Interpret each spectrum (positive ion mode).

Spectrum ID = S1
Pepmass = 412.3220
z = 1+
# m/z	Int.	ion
79.050	0.04
107.083	0.04
121.065	1.00	C8H9O+
123.116	0.06	C9H15+
135.081	0.04	C9H11O+
141.096	0.04
150.091	0.06	C9H12NO+
152.108	0.62	C9H14NO+
248.164	0.04	C15H22NO2+
261.222	0.06	C18H29O+
262.182	0.04
274.178	0.04
276.198	0.07
401.129	0.04
410.307	0.17
412.320	0.85	C27H42NO2+ (precursor)
Ion formula C27H42NO2+; adduct and structure open. Estimated probability 1.00. RT 9.2 min.

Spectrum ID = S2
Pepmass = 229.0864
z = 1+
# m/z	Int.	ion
131.049	0.02	C9H7O+ loss of C5H6O2
147.045	0.01	C9H7O2+ loss of C5H6O
155.084	0.01
158.075	0.01
159.045	0.03	C10H7O2+ loss of C4H6O
169.065	0.01	C12H9O+ loss of C2H4O2
173.059	0.01	C11H9O2+ loss of C3H4O
175.039	0.12	C10H7O3+ loss of C4H6
176.043	0.02
185.059	0.01	C12H9O2+ loss of C2H4O
187.040	0.05	C11H7O3+ loss of C3H6
187.076	0.02	C12H11O2+ loss of C2H2O
199.039	0.01	C12H7O3+ loss of C2H6
201.053	0.01
201.092	0.01	C13H13O2+ loss of CO
211.076	0.02	C14H11O2+ loss of H2O
213.054	0.03	C13H9O3+ loss of CH4
214.062	0.04	C13H10O3+•
229.086	1.00	C14H13O3+ (precursor)
Ion formula C14H13O3+; adduct and structure open. Likely class: Coumarins and derivatives. Estimated probability 1.00. RT 9.2 min.

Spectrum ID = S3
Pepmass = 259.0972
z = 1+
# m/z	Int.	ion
145.067	0.01
161.060	0.02	C10H9O2+ loss of C5H6O2
171.083	0.02
177.058	0.02
187.038	0.01	C11H7O3+ loss of C4H8O
189.054	0.05	C11H9O3+ loss of C4H6O
198.068	0.01
201.053	0.04
202.029	0.02
203.070	0.02	C12H11O3+ loss of C3H4O
205.050	0.08	C11H9O4+ loss of C4H6
206.054	0.02
213.056	0.03	C13H9O3+ loss of C2H6O
217.049	0.10	C12H9O4+ loss of C3H6
217.085	0.03	C13H13O3+ loss of C2H2O
218.053	0.01
219.065	0.01	C12H11O4+ loss of C3H4
226.065	0.01
227.072	0.07
228.075	0.01
229.051	0.27	C13H9O4+ loss of C2H6
230.054	0.05
231.068	0.02
243.066	0.02	C14H11O4+ loss of CH4
244.073	0.02
259.098	1.00	C15H15O4+ (precursor)
Ion C15H15O4+, likely [M+H]+ of C15H14O4; structure open. Likely class: Coumarins and derivatives. Estimated probability 0.90. RT 9.2 min.
Candidates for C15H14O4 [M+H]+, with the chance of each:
  0.24 Xanthoxyletin, COc1c2c(cc3oc(=O)ccc13)OC(C)(C)C=C2
  0.07 5-Methoxyseselin, COc1cc2c(c3oc(=O)ccc13)C=CC(C)(C)O2
  0.69 none of these

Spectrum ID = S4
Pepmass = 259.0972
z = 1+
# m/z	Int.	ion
161.058	0.01
171.079	0.01
189.054	0.08	C11H9O3+ loss of C4H6O
201.055	0.05	C12H9O3+ loss of C3H6O
202.026	0.01
203.036	0.02
203.071	0.01	C12H11O3+ loss of C3H4O
205.050	0.08	C11H9O4+ loss of C4H6
213.055	0.03	C13H9O3+ loss of C2H6O
214.059	0.01
217.050	0.07	C12H9O4+ loss of C3H6
217.087	0.02	C13H13O3+ loss of C2H2O
218.057	0.01
226.062	0.01
227.072	0.08
228.075	0.02
229.050	0.26	C13H9O4+ loss of C2H6
230.053	0.05
231.063	0.03
231.101	0.01
243.068	0.03
244.073	0.05	C14H12O4+•
259.098	1.00	C15H15O4+ (precursor)
Ion C15H15O4+, likely [M+H]+ of C15H14O4; structure open. Likely class: Coumarins and derivatives. Estimated probability 0.91. RT 9.2 min.
Candidates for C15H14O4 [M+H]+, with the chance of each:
  0.24 Xanthoxyletin, COc1c2c(cc3oc(=O)ccc13)OC(C)(C)C=C2
  0.07 5-Methoxyseselin, COc1cc2c(c3oc(=O)ccc13)C=CC(C)(C)O2
  0.69 none of these

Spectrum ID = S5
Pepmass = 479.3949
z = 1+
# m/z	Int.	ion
85.102	0.18	C6H13+
89.060	1.00
99.118	0.16
107.072	0.08
111.118	0.12	C8H15+
117.091	0.13	C6H13O2+
123.039	0.06
125.138	0.05
127.147	0.06	C9H19+
133.085	0.91
134.093	0.10
135.090	0.09
137.062	0.06
177.112	0.61
178.114	0.07
181.052	0.07
195.124	0.14
197.235	0.10
221.140	0.12
241.255	0.15
251.069	0.71
252.075	0.16
269.087	0.11
283.177	0.47
284.181	0.14
285.279	0.15	C18H37O2+
286.283	0.07
319.191	0.08
329.310	0.07
435.377	0.05
437.309	0.07
441.340	0.05
444.372	0.06
477.254	0.09
477.327	0.33
479.396	0.99	C26H55O7+ (precursor)
Ion C26H55O7+, likely [M+H]+ of C26H54O7; structure open. Likely class: Organooxygen compounds. Estimated probability 0.93. RT 9.5 min.
Candidates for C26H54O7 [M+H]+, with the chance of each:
  0.47 3,6,9,12,15,18-Hexaoxadotriacontan-1-ol, CCCCCCCCCCCCCCOCCOCCOCCOCCOCCOCCO
  0.53 none of these

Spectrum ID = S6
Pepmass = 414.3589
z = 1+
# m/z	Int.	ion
83.086	0.13	C6H11+
85.099	0.14
96.017	0.04
97.100	0.11
102.057	0.09
104.071	1.00	C4H10NO2+
121.063	0.07
167.189	0.04
259.102	0.05
274.085	0.04
293.287	0.12
316.061	0.07
326.202	0.05
346.241	0.05
392.694	0.05
396.350	0.24
397.352	0.21
412.314	0.10
414.358	0.65	C24H48NO4+ (precursor)
Ion formula C24H48NO4+; adduct and structure open. Estimated probability 0.99. RT 9.7 min.

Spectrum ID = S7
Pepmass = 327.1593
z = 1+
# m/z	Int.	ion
147.044	0.01	C9H7O2+
154.074	0.01
155.084	0.02
168.054	0.02
181.067	0.01
183.080	0.04	C13H11O+
185.060	0.02	C12H9O2+
187.040	0.02
199.076	0.01	C13H11O2+
203.034	0.04	C11H7O4+
211.076	0.04	C14H11O2+
213.055	0.02	C13H9O3+
217.052	0.02
227.075	0.02
239.071	0.19	C15H11O3+ loss of C5H12O
240.071	0.03
241.049	0.05	C14H9O4+ loss of C6H14
241.085	0.02
242.055	0.01
243.068	0.02
243.098	0.01
253.085	0.06	C16H13O3+ loss of C4H10O
254.093	0.03	C16H14O3+•
255.067	0.04
255.103	0.02	C16H15O3+ loss of C4H8O
256.069	0.03
259.097	0.08	C15H15O4+ loss of C5H8
269.116	0.01
270.091	0.01
271.096	0.19
272.104	0.01
285.113	0.11	C17H17O4+ loss of C3H6
297.113	0.12	C18H17O4+ loss of C2H6
298.119	0.01
307.075	0.01
327.161	1.00	C20H23O4+ (precursor)
Ion C20H23O4+, likely [M+H]+ of C20H22O4; structure open. Estimated probability 0.98. RT 9.7 min.
Candidates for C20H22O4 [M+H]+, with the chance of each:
  0.29 Dentatin, C=CC(C)(C)c1c2c(c(OC)c3ccc(=O)oc13)C=CC(C)(C)O2
  0.17 C=CC(C)(C)c1c(OC)c2c(c3ccc(=O)oc13)OC(C)(C)C=C2
  0.54 none of these

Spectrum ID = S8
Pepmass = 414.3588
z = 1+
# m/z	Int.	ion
81.070	0.11	C6H9+
97.100	0.07
102.056	0.12	C4H8NO2+
104.070	1.00	C4H10NO2+
105.072	0.09
109.103	0.07
111.116	0.11	C8H15+
112.121	0.08
119.087	0.16
121.065	0.19	C8H9O+
121.137	0.06
122.070	0.10
123.039	0.06
125.134	0.14	C9H17+
127.113	0.12
133.099	0.06
141.094	0.07
151.076	0.07	C9H11O2+
152.106	0.16	C9H14NO+
163.150	0.09
181.193	0.07
194.086	0.07
197.080	0.07
211.102	0.06
223.200	0.08
257.844	0.07
271.981	0.07
275.279	0.11
293.286	0.21
382.352	0.06
396.347	0.38	C24H46NO3+ loss of H2O
397.345	0.19
412.075	0.07
412.100	0.08
412.314	0.13
412.332	0.14
Ion formula C24H48NO4+; adduct and structure open. Estimated probability 0.98. RT 9.7 min.

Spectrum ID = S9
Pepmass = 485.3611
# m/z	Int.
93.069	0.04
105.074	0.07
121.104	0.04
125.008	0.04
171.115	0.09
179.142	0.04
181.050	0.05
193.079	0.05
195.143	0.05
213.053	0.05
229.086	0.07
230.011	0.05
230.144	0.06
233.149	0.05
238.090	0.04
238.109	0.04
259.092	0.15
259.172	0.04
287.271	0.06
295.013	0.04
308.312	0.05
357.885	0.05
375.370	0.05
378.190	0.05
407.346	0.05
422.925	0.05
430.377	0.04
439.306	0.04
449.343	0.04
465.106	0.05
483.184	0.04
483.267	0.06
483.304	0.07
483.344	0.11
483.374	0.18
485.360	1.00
No confident match or formula. RT 9.8 min.

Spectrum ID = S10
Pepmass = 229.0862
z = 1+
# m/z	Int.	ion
115.055	0.01	C9H7+
128.061	0.01
131.050	0.02	C9H7O+ loss of C5H6O2
145.064	0.01	C10H9O+ loss of C4H4O2
147.045	0.02	C9H7O2+ loss of C5H6O
155.087	0.02
157.065	0.01	C11H9O+ loss of C3H4O2
159.044	0.06	C10H7O2+ loss of C4H6O
160.049	0.01
171.044	0.01	C11H7O2+ loss of C3H6O
173.059	0.01
173.096	0.01	C12H13O+ loss of C2O2
175.039	0.17	C10H7O3+ loss of C4H6
176.041	0.02
185.061	0.02
186.065	0.01
187.039	0.07	C11H7O3+ loss of C3H6
187.076	0.03	C12H11O2+ loss of C2H2O
188.043	0.01
197.059	0.01	C13H9O2+ loss of CH4O
200.049	0.01
201.055	0.02	C12H9O3+ loss of C2H4
211.075	0.02	C14H11O2+ loss of H2O
213.055	0.06	C13H9O3+ loss of CH4
214.062	0.04	C13H10O3+•
215.067	0.01
229.086	1.00	C14H13O3+ (precursor)
Ion formula C14H13O3+; adduct and structure open. Estimated probability 1.00. RT 9.8 min.

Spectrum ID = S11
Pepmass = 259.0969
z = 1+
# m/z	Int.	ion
128.062	0.02
161.061	0.02	C10H9O2+ loss of C5H6O2
171.080	0.01
173.061	0.01	C11H9O2+ loss of C4H6O2
175.036	0.01
177.055	0.03	C10H9O3+ loss of C5H6O
187.075	0.01	C12H11O2+ loss of C3H4O2
189.055	0.05	C11H9O3+ loss of C4H6O
193.051	0.01
199.074	0.01
201.054	0.05
202.027	0.02
203.031	0.02
203.070	0.01	C12H11O3+ loss of C3H4O
205.050	0.08	C11H9O4+ loss of C4H6
213.054	0.02	C13H9O3+ loss of C2H6O
217.050	0.07	C12H9O4+ loss of C3H6
217.085	0.02	C13H13O3+ loss of C2H2O
226.064	0.01
227.070	0.11	C14H11O3+ loss of CH4O
228.074	0.02
229.050	0.23	C13H9O4+ loss of C2H6
230.054	0.03
231.064	0.01	C13H11O4+ loss of C2H4
231.103	0.01
241.085	0.01
243.065	0.04	C14H11O4+ loss of CH4
244.073	0.04	C14H12O4+•
259.097	1.00	C15H15O4+ (precursor)
Ion C15H15O4+, likely [M+H]+ of C15H14O4; structure open. Likely class: Coumarins and derivatives. Estimated probability 0.90. RT 9.8 min.
Candidates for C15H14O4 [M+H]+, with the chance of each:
  0.24 Xanthoxyletin, COc1c2c(cc3oc(=O)ccc13)OC(C)(C)C=C2
  0.07 5-Methoxyseselin, COc1cc2c(c3oc(=O)ccc13)C=CC(C)(C)O2
  0.69 none of these

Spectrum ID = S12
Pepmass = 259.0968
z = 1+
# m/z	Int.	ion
103.077	0.01
161.057	0.01
171.080	0.01	C12H11O+ loss of C3H4O3
184.053	0.01
189.055	0.06	C11H9O3+ loss of C4H6O
193.052	0.01
201.055	0.02	C12H9O3+ loss of C3H6O
202.027	0.01
203.034	0.01	C11H7O4+ loss of C4H8
205.051	0.07	C11H9O4+ loss of C4H6
213.057	0.01
217.049	0.05	C12H9O4+ loss of C3H6
217.087	0.02
218.053	0.01
219.067	0.01
227.070	0.06	C14H11O3+ loss of CH4O
228.074	0.01
229.049	0.16	C13H9O4+ loss of C2H6
230.055	0.03
231.063	0.01
231.102	0.01	C14H15O3+ loss of CO
243.065	0.03	C14H11O4+ loss of CH4
244.071	0.02
257.247	0.02
259.098	1.00	C15H15O4+ (precursor)
Ion C15H15O4+, likely [M+H]+ of C15H14O4; structure open. Likely class: Coumarins and derivatives. Estimated probability 0.90. RT 9.9 min.
Candidates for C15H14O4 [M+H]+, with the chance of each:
  0.24 Xanthoxyletin, COc1c2c(cc3oc(=O)ccc13)OC(C)(C)C=C2
  0.07 5-Methoxyseselin, COc1cc2c(c3oc(=O)ccc13)C=CC(C)(C)O2
  0.69 none of these

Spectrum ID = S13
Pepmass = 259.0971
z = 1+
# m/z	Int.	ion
89.060	0.01
103.075	0.01
128.066	0.01
143.086	0.01	C11H11+
161.058	0.01
171.080	0.01
173.060	0.01	C11H9O2+ loss of C4H6O2
177.055	0.01	C10H9O3+ loss of C5H6O
185.061	0.01
189.055	0.04	C11H9O3+ loss of C4H6O
189.091	0.01	C12H13O2+ loss of C3H2O2
191.034	0.01	C10H7O4+ loss of C5H8
193.055	0.01
199.072	0.01
201.055	0.03	C12H9O3+ loss of C3H6O
202.026	0.02	C11H6O4+•
203.034	0.01	C11H7O4+ loss of C4H8
205.051	0.04
206.055	0.01
213.051	0.02
213.086	0.01
215.075	0.01
217.051	0.03
217.083	0.01
226.064	0.01
227.070	0.06	C14H11O3+ loss of CH4O
228.075	0.01
229.050	0.11	C13H9O4+ loss of C2H6
229.085	0.01	C14H13O3+ loss of CH2O
230.053	0.02
231.066	0.01	C13H11O4+ loss of C2H4
241.086	0.01	C15H13O3+ loss of H2O
243.065	0.02	C14H11O4+ loss of CH4
244.073	0.03	C14H12O4+•
257.246	0.03
259.097	1.00	C15H15O4+ (precursor)
Ion C15H15O4+, likely [M+H]+ of C15H14O4; structure open. Likely class: Coumarins and derivatives. Estimated probability 0.90. RT 10.0 min.
Candidates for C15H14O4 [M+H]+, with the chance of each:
  0.24 Xanthoxyletin, COc1c2c(cc3oc(=O)ccc13)OC(C)(C)C=C2
  0.07 5-Methoxyseselin, COc1cc2c(c3oc(=O)ccc13)C=CC(C)(C)O2
  0.69 none of these

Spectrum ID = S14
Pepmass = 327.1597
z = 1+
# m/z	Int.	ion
155.084	0.01
165.125	0.01
183.081	0.02	C13H11O+
185.062	0.02
185.097	0.01	C13H13O+
189.051	0.01
189.086	0.01
197.099	0.01
203.027	0.02
203.072	0.01
211.077	0.04
213.053	0.03
214.060	0.02
215.073	0.01
217.049	0.04	C12H9O4+
225.091	0.02	C15H13O2+
227.068	0.02
229.048	0.02
239.070	0.15	C15H11O3+ loss of C5H12O
240.075	0.02
241.053	0.07
253.084	0.03
255.065	0.05	C15H11O4+ loss of C5H12
259.098	0.08
260.095	0.01
269.115	0.01
271.042	0.01
271.097	0.18	C16H15O4+ loss of C4H8
272.104	0.03	C16H16O4+•
284.296	0.02
285.114	0.13
285.302	0.01
286.113	0.02
297.113	0.08	C18H17O4+ loss of C2H6
298.121	0.01
327.160	1.00	C20H23O4+ (precursor)
Ion C20H23O4+, likely [M+H]+ of C20H22O4; structure open. Estimated probability 0.97. RT 10.2 min.
Candidates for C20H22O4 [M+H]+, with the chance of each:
  0.29 Dentatin, C=CC(C)(C)c1c2c(c(OC)c3ccc(=O)oc13)C=CC(C)(C)O2
  0.17 C=CC(C)(C)c1c(OC)c2c(c3ccc(=O)oc13)OC(C)(C)C=C2
  0.54 none of these

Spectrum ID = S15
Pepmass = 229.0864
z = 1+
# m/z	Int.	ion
128.061	0.01
129.067	0.01
131.049	0.01	C9H7O+ loss of C5H6O2
145.066	0.01
147.045	0.02
153.070	0.01	C12H9+ loss of C2H4O3
155.085	0.01	C12H11+ loss of C2H2O3
159.044	0.03	C10H7O2+ loss of C4H6O
160.046	0.01
169.067	0.01
173.062	0.01
175.040	0.11	C10H7O3+ loss of C4H6
176.044	0.01
185.059	0.01	C12H9O2+ loss of C2H4O
186.065	0.01
187.040	0.05	C11H7O3+ loss of C3H6
187.074	0.01
188.042	0.01
189.055	0.01	C11H9O3+ loss of C3H4
201.052	0.01
201.091	0.01	C13H13O2+ loss of CO
202.057	0.01
211.074	0.02
213.055	0.05	C13H9O3+ loss of CH4
214.063	0.02	C13H10O3+•
215.072	0.01
229.087	1.00	C14H13O3+ (precursor)
Ion C14H13O3+, likely [M+H]+ of C14H12O3; structure open. Likely class: Coumarins and derivatives. Estimated probability 0.98. RT 10.3 min.
Candidates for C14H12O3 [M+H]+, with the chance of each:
  0.19 Seselin, CC1(C)C=Cc2c(ccc3ccc(=O)oc23)O1
  0.11 Xanthyletin, CC1(C)C=Cc2cc3ccc(=O)oc3cc2O1
  0.70 none of these

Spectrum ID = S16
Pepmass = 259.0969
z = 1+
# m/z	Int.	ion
81.071	0.01	C6H9+
128.057	0.01
131.003	0.03
149.013	0.01
161.061	0.01	C10H9O2+ loss of C5H6O2
171.081	0.01	C12H11O+ loss of C3H4O3
173.060	0.01	C11H9O2+ loss of C4H6O2
187.040	0.01	C11H7O3+ loss of C4H8O
189.054	0.06	C11H9O3+ loss of C4H6O
190.056	0.01
201.055	0.05	C12H9O3+ loss of C3H6O
202.027	0.02
203.032	0.02
203.075	0.01
205.049	0.08	C11H9O4+ loss of C4H6
213.056	0.02
217.050	0.06	C12H9O4+ loss of C3H6
217.086	0.02	C13H13O3+ loss of C2H2O
217.147	0.01
227.070	0.07	C14H11O3+ loss of CH4O
228.075	0.01
229.050	0.21	C13H9O4+ loss of C2H6
230.053	0.03
231.065	0.01	C13H11O4+ loss of C2H4
231.104	0.01
243.062	0.02
244.072	0.04	C14H12O4+•
259.097	1.00	C15H15O4+ (precursor)
Ion formula C15H15O4+; adduct and structure open. Likely class: Coumarins and derivatives. Estimated probability 1.00. RT 10.3 min.

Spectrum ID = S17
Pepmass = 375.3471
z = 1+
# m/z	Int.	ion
85.101	0.11	C6H13+
86.104	0.08
89.061	1.00
95.088	0.06
97.099	0.14
98.106	0.08
99.117	0.13	C7H15+
100.118	0.07
107.010	0.06
107.069	0.06
113.134	0.12
115.079	0.06
116.071	0.07
119.085	0.09	C9H11+
127.148	0.18	C9H19+
133.086	0.37
135.117	0.09	C10H15+
151.097	0.65	C6H15O4+
153.094	0.07
166.875	0.07
173.029	0.06
201.123	0.06
226.272	0.06
230.020	0.07
238.995	0.09
255.125	0.08
262.163	0.07
306.030	0.08
313.323	0.08
315.227	0.07
359.081	0.06
360.079	0.09
371.282	0.07
373.139	0.07
373.197	0.06
373.271	0.09
Ion C22H47O4+, likely [M+H]+ of C22H46O4; structure open. Likely class: Organooxygen compounds. Estimated probability 0.93. RT 10.6 min.
Candidates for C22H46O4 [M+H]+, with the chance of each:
  0.38 2-[2-(2-hexadecoxyethoxy)ethoxy]ethanol, CCCCCCCCCCCCCCCCOCCOCCOCCO
  0.04 2-[2-(2-hexadecan-6-yloxyethoxy)ethoxy]ethanol, CCCCCCCCCCC(CCCCC)OCCOCCOCCO
  0.03 2-(3-hexadecoxy-2-methoxypropoxy)ethanol, CCCCCCCCCCCCCCCCOCC(COCCO)OC
  0.55 none of these

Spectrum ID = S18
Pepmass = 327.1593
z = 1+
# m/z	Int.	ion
137.056	0.02
155.085	0.02	C12H11+
183.080	0.05	C13H11O+
185.060	0.01	C12H9O2+
197.063	0.01
197.087	0.01
203.035	0.04
211.077	0.02
213.055	0.03	C13H9O3+
217.053	0.01
225.090	0.03
226.061	0.01
227.067	0.02
228.077	0.01
229.049	0.02	C13H9O4+ loss of C7H14
239.071	0.17	C15H11O3+ loss of C5H12O
240.073	0.02
241.050	0.06	C14H9O4+ loss of C6H14
243.061	0.01
243.098	0.02
253.084	0.04
254.090	0.02
255.066	0.07	C15H11O4+ loss of C5H12
257.082	0.01	C15H13O4+ loss of C5H10
259.070	0.01
259.098	0.07
271.097	0.23	C16H15O4+ loss of C4H8
272.098	0.03
273.108	0.02
279.908	0.01
285.112	0.15	C17H17O4+ loss of C3H6
297.112	0.09	C18H17O4+ loss of C2H6
298.119	0.03
325.129	0.01
327.159	1.00	C20H23O4+ (precursor)
Ion C20H23O4+, likely [M+H]+ of C20H22O4; structure open. Estimated probability 0.98. RT 10.7 min.
Candidates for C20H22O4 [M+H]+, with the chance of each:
  0.29 Dentatin, C=CC(C)(C)c1c2c(c(OC)c3ccc(=O)oc13)C=CC(C)(C)O2
  0.17 C=CC(C)(C)c1c(OC)c2c(c3ccc(=O)oc13)OC(C)(C)C=C2
  0.54 none of these

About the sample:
Organism or sample type: Citrus sinensis
MS platform: maXis 4G
Preparation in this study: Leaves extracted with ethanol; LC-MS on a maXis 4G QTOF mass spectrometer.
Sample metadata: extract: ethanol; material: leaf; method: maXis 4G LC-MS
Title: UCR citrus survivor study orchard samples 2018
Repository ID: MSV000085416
